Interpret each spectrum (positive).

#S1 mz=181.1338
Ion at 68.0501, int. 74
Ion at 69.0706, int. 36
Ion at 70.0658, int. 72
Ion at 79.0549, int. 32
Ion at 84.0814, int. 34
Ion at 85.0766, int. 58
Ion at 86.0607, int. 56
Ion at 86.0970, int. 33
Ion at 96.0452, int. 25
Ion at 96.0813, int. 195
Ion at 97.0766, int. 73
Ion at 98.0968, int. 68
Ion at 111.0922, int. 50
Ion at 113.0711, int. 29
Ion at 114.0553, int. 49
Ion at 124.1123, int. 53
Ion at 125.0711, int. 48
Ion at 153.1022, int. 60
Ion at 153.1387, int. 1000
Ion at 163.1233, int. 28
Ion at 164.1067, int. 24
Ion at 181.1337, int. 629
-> Ion formula C10H17N2O+; adduct and structure open. Retention time: 119 s.
Peak assignments: m/z 68.0501 C4H6N+; m/z 70.0658 C4H8N+; m/z 85.0766 C4H9N2+ (loss of C6H8O); m/z 86.0607 C4H8NO+ (loss of C6H9N); m/z 96.0813 C6H10N+ (loss of C4H7NO); m/z 97.0766 C5H9N2+ (loss of C5H8O); m/z 98.0968 C6H12N+ (loss of C4H5NO); m/z 111.0922 C6H11N2+ (loss of C4H6O); m/z 124.1123 C8H14N+ (loss of C2H3NO); m/z 125.0711 C6H9N2O+ (loss of C4H8); m/z 153.1022 C8H13N2O+ (loss of C2H4); m/z 153.1387 C9H17N2+ (loss of CO); m/z 181.1337 precursor

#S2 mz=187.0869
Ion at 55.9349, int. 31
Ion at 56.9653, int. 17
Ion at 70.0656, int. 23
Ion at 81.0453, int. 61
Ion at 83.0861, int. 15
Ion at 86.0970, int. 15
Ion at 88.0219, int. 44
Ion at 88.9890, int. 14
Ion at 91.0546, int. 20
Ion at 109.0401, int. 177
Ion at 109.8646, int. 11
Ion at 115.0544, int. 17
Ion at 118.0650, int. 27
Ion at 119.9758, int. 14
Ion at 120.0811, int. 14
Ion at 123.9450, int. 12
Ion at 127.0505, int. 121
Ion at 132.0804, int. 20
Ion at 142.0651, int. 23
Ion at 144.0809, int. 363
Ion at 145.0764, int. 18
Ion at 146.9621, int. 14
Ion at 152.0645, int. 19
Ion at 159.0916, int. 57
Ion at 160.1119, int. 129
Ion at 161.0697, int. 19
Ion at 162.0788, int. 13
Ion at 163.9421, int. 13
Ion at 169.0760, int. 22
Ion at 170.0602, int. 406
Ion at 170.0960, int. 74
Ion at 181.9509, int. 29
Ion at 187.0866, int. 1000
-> C11H11N2O+; most likely C11H10N2O as [M+H]+. No structure assigned. Retention time: 122 s.
Peak assignments: m/z 81.0453 C4H5N2+; m/z 91.0546 C7H7+ (loss of C4H4N2O); m/z 109.0401 C5H5N2O+ (loss of C6H6); m/z 115.0544 C9H7+ (loss of C2H4N2O); m/z 118.0650 C8H8N+ (loss of C3H3NO); m/z 132.0804 C9H10N+ (loss of C2HNO); m/z 142.0651 C10H8N+ (loss of CH3NO); m/z 144.0809 C10H10N+ (loss of HNCO); m/z 145.0764 C9H9N2+ (loss of C2H2O); m/z 159.0916 C10H11N2+ (loss of CO); m/z 169.0760 C11H9N2+ (loss of H2O); m/z 170.0602 C11H8NO+ (loss of NH3); m/z 187.0866 precursor

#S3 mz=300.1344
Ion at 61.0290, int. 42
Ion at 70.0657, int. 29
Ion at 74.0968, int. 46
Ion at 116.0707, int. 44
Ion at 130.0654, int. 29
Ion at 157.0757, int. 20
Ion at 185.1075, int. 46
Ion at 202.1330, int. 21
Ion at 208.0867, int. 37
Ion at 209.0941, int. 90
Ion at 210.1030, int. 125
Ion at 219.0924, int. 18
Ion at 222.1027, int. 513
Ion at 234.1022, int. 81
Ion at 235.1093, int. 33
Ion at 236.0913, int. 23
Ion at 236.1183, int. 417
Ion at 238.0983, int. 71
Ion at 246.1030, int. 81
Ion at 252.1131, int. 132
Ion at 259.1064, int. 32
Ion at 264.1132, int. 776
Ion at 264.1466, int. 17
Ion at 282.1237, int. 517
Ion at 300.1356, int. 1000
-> C16H18N3O3+; most likely C16H17N3O3 as [M+H]+. No structure assigned. Retention time: 122 s.
Peak assignments: m/z 61.0290 C2H5O2+; m/z 74.0968 C4H12N+; m/z 116.0707 C5H10NO2+; m/z 185.1075 C12H13N2+; m/z 208.0867 C13H10N3+ (loss of C3H8O3); m/z 210.1030 C13H12N3+ (loss of C3H6O3); m/z 222.1027 C14H12N3+ (loss of C2H6O3); m/z 234.1022 C15H12N3+ (loss of CH6O3); m/z 236.1183 C15H14N3+ (loss of CH2O2 + H2O); m/z 238.0983 C14H12N3O+ (loss of C2H6O2); m/z 246.1030 C16H12N3+ (loss of 3 H2O); m/z 252.1131 C15H14N3O+ (loss of CH4O2); m/z 264.1132 C16H14N3O+ (loss of 2 H2O); m/z 282.1237 C16H16N3O2+ (loss of H2O); m/z 300.1356 precursor

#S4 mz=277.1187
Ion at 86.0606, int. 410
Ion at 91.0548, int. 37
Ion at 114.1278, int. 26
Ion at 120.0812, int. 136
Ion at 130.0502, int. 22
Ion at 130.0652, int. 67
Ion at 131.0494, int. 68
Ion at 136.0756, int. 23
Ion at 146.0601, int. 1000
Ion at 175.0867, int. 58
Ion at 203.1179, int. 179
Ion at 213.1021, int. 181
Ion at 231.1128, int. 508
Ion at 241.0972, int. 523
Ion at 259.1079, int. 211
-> C14H17N2O4+; most likely C14H16N2O4 as [M+H]+. No structure assigned. Retention time: 122 s.
Ranked candidates for C14H16N2O4 [M+H]+: 0.12 O=C(O)CCCN1C(=O)NC(Cc2ccccc2)C1=O (in silico); 0.88 not listed
Peak assignments: m/z 86.0606 C4H8NO+; m/z 120.0812 C8H10N+; m/z 130.0652 C9H8N+; m/z 131.0494 C9H7O+; m/z 146.0601 C9H8NO+; m/z 175.0867 C10H11N2O+; m/z 203.1179 C12H15N2O+ (loss of C2H2O3); m/z 213.1021 C13H13N2O+ (loss of CH2O2 + H2O); m/z 231.1128 C13H15N2O2+ (loss of CH2O2); m/z 241.0972 C14H13N2O2+ (loss of 2 H2O); m/z 259.1079 C14H15N2O3+ (loss of H2O)

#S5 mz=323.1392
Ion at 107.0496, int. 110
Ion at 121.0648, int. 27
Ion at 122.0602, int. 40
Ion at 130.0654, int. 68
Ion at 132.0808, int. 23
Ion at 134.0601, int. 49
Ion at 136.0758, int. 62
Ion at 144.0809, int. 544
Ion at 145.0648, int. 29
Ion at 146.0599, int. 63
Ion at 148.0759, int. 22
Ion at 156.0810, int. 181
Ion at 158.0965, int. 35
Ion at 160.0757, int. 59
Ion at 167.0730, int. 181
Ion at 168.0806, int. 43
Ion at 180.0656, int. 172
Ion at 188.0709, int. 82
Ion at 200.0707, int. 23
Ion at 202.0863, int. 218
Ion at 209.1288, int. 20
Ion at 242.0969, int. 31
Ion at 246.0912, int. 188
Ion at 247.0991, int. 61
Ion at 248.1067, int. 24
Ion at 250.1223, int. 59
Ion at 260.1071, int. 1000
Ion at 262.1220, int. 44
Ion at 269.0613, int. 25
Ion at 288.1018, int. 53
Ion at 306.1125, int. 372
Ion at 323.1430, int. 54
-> C19H19N2O3+; most likely C19H18N2O3 as [M+H]+. No structure assigned. Retention time: 124 s.
Peak assignments: m/z 107.0496 C7H7O+; m/z 130.0654 C9H8N+; m/z 134.0601 C8H8NO+; m/z 136.0758 C8H10NO+; m/z 144.0809 C10H10N+; m/z 146.0599 C9H8NO+; m/z 156.0810 C11H10N+; m/z 160.0757 C10H10NO+; m/z 167.0730 C12H9N+•; m/z 168.0806 C12H10N+; m/z 180.0656 C9H10NO3+; m/z 188.0709 C11H10NO2+; m/z 202.0863 C12H12NO2+; m/z 246.0912 C17H12NO+ (loss of C2H7NO2); m/z 250.1223 C17H16NO+ (loss of C2H3NO2); m/z 260.1071 C18H14NO+ (loss of CH5NO2); m/z 288.1018 C19H14NO2+ (loss of H2O + NH3); m/z 306.1125 C19H16NO3+ (loss of NH3); m/z 323.1430 precursor

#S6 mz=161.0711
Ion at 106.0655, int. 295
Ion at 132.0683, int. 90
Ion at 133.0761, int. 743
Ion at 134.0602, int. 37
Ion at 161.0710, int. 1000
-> C9H9N2O+; most likely C9H8N2O as [M+H]+. No structure assigned. Retention time: 120 s.
Ranked candidates for C9H8N2O [M+H]+: 0.20 N-(1H-indol-3-yl)formamide, O=CNc1c[nH]c2ccccc12; 0.04 4-(1,3-oxazol-5-yl)aniline, Nc1ccc(-c2cnco2)cc1; 0.76 not listed
Peak assignments: m/z 106.0655 C7H8N+ (loss of C2HNO); m/z 132.0683 C8H8N2+•; m/z 133.0761 C8H9N2+ (loss of CO); m/z 134.0602 C8H8NO+ (loss of HCN); m/z 161.0710 precursor

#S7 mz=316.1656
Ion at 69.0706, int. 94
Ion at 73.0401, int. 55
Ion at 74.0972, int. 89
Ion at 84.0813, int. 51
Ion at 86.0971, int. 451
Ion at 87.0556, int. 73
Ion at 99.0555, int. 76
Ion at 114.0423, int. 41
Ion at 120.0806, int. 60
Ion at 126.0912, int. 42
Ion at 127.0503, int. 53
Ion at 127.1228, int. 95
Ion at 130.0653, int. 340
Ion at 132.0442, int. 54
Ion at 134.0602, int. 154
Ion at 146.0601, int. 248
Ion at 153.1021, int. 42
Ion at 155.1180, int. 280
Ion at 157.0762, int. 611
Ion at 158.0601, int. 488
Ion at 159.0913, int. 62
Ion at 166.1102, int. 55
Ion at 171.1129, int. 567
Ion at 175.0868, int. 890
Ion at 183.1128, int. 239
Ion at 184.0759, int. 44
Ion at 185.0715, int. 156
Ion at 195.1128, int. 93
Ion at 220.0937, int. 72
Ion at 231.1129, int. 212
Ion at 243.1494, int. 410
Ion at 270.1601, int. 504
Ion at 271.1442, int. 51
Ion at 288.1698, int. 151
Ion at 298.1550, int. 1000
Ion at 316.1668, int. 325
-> Level 2: C17H21N3O3 | [M+H]+ | CC(C)CC1NC(=O)C2CC3(O)c4ccccc4NC3N2C1=O Isomers are not excluded. Retention time: 123 s.
Peak assignments: m/z 73.0401 C2H5N2O+; m/z 84.0813 C5H10N+; m/z 86.0971 C5H12N+; m/z 120.0806 C8H10N+; m/z 126.0912 C7H12NO+; m/z 127.1228 C7H15N2+; m/z 130.0653 C9H8N+; m/z 132.0442 C8H6NO+; m/z 134.0602 C8H8NO+; m/z 146.0601 C9H8NO+; m/z 155.1180 C8H15N2O+; m/z 157.0762 C10H9N2+; m/z 158.0601 C10H8NO+; m/z 159.0913 C10H11N2+; m/z 171.1129 C8H15N2O2+; m/z 175.0868 C10H11N2O+; m/z 183.1128 C9H15N2O2+; m/z 185.0715 C11H9N2O+; m/z 195.1128 C10H15N2O2+; m/z 243.1494 C15H19N2O+ (loss of C2H3NO2); m/z 270.1601 C16H20N3O+ (loss of CH2O2); m/z 298.1550 C17H20N3O2+ (loss of H2O); m/z 316.1668 precursor

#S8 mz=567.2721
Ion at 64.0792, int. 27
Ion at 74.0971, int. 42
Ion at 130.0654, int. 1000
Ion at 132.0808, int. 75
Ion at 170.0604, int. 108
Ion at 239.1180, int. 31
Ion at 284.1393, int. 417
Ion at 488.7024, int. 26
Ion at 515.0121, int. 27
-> Ion formula C32H35N6O4+; adduct and structure open. Retention time: 125 s.
Ranked candidates for C16H17N3O2 [2M+H]+: 0.30 cyclo(L-Trp-L-Pro), O=C1NC(Cc2c[nH]c3ccccc23)C(=O)N2CCCC12; 0.70 not listed
Peak assignments: m/z 74.0971 C4H12N+; m/z 130.0654 C9H8N+; m/z 132.0808 C9H10N+; m/z 170.0604 C11H8NO+; m/z 284.1393 C16H18N3O2+

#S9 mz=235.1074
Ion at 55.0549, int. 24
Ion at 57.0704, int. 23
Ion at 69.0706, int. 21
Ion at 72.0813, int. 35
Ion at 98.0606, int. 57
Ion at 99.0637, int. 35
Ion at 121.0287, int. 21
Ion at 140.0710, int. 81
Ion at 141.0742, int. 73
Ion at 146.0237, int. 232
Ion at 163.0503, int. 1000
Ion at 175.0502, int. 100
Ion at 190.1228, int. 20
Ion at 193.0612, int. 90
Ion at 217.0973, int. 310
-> C12H15N2O3+; most likely C12H14N2O3 as [M+H]+. No structure assigned. Retention time: 118 s.
Ranked candidates for C12H14N2O3 [M+H]+: 0.13 3-(3-hydroxy-2-methylpropyl)-1H-quinazoline-2,4-dione, CC(CO)Cn1c(=O)[nH]c2ccccc2c1=O; 0.87 not listed
Peak assignments: m/z 98.0606 C5H8NO+; m/z 140.0710 C7H10NO2+ (loss of C5H5NO); m/z 163.0503 C8H7N2O2+ (loss of C4H8O); m/z 175.0502 C9H7N2O2+ (loss of C3H8O); m/z 193.0612 C9H9N2O3+ (loss of C3H6); m/z 217.0973 C12H13N2O2+ (loss of H2O)

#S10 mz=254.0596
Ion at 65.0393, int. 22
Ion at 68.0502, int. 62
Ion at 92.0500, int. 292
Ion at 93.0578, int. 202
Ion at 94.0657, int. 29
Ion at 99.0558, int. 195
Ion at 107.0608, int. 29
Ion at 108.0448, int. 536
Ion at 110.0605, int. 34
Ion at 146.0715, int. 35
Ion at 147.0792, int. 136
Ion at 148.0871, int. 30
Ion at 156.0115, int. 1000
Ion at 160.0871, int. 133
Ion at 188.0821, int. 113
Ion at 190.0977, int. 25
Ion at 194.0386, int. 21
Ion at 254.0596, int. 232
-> C10H12N3O3S+; most likely C10H11N3O3S as [M+H]+. No structure assigned. Retention time: 126 s.
Peak assignments: m/z 68.0502 C4H6N+; m/z 92.0500 C6H6N+; m/z 93.0578 C6H7N+•; m/z 99.0558 C4H7N2O+; m/z 108.0448 C6H6NO+; m/z 147.0792 C8H9N3+•; m/z 156.0115 C6H6NO2S+ (loss of C4H6N2O); m/z 160.0871 C9H10N3+ (loss of CH2O3S); m/z 188.0821 C10H10N3O+ (loss of H2O2S); m/z 254.0596 precursor

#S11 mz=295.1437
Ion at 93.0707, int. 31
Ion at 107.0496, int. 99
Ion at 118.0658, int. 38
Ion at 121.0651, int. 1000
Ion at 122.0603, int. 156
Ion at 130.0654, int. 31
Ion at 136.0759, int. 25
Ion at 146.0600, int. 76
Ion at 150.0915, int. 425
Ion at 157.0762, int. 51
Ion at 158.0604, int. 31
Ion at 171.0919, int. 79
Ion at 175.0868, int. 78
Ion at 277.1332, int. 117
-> C18H19N2O2+; most likely C18H18N2O2 as [M+H]+. No structure assigned. Retention time: 125 s.
Ranked candidates for C18H18N2O2 [M+H]+: 0.22 O=C(CNCCc1ccc(O)cc1)c1c[nH]c2ccccc12 (in silico); 0.78 not listed
Peak assignments: m/z 107.0496 C7H7O+; m/z 121.0651 C8H9O+; m/z 122.0603 C7H8NO+; m/z 146.0600 C9H8NO+; m/z 150.0915 C9H12NO+; m/z 157.0762 C10H9N2+; m/z 171.0919 C11H11N2+; m/z 175.0868 C10H11N2O+; m/z 277.1332 C18H17N2O+ (loss of H2O)

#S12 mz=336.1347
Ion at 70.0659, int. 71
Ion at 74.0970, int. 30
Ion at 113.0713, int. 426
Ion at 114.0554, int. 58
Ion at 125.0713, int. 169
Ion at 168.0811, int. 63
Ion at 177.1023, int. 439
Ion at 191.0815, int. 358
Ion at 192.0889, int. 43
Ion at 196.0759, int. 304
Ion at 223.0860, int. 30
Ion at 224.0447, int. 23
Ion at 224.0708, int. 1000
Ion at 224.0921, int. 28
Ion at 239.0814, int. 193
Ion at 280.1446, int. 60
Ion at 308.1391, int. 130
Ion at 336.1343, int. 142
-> Ion formula C19H18N3O3+; adduct and structure open. Retention time: 122 s.
Peak assignments: m/z 70.0659 C4H8N+; m/z 113.0713 C5H9N2O+; m/z 114.0554 C5H8NO2+; m/z 125.0713 C6H9N2O+; m/z 168.0811 C12H10N+; m/z 177.1023 C10H13N2O+; m/z 191.0815 C10H11N2O2+; m/z 196.0759 C13H10NO+; m/z 224.0708 C14H10NO2+; m/z 239.0814 C14H11N2O2+ (loss of C5H7NO); m/z 280.1446 C17H18N3O+ (loss of C2O2); m/z 308.1391 C18H18N3O2+ (loss of CO); m/z 336.1343 precursor

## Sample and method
Species: Bacillus subtilis
Study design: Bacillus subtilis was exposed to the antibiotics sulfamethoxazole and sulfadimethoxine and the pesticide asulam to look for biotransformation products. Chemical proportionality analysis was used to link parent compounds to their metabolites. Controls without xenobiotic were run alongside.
Treatment: sulfadimethoxine
Dataset: ChemProp2-Xenobiotic Metabolism
Accession: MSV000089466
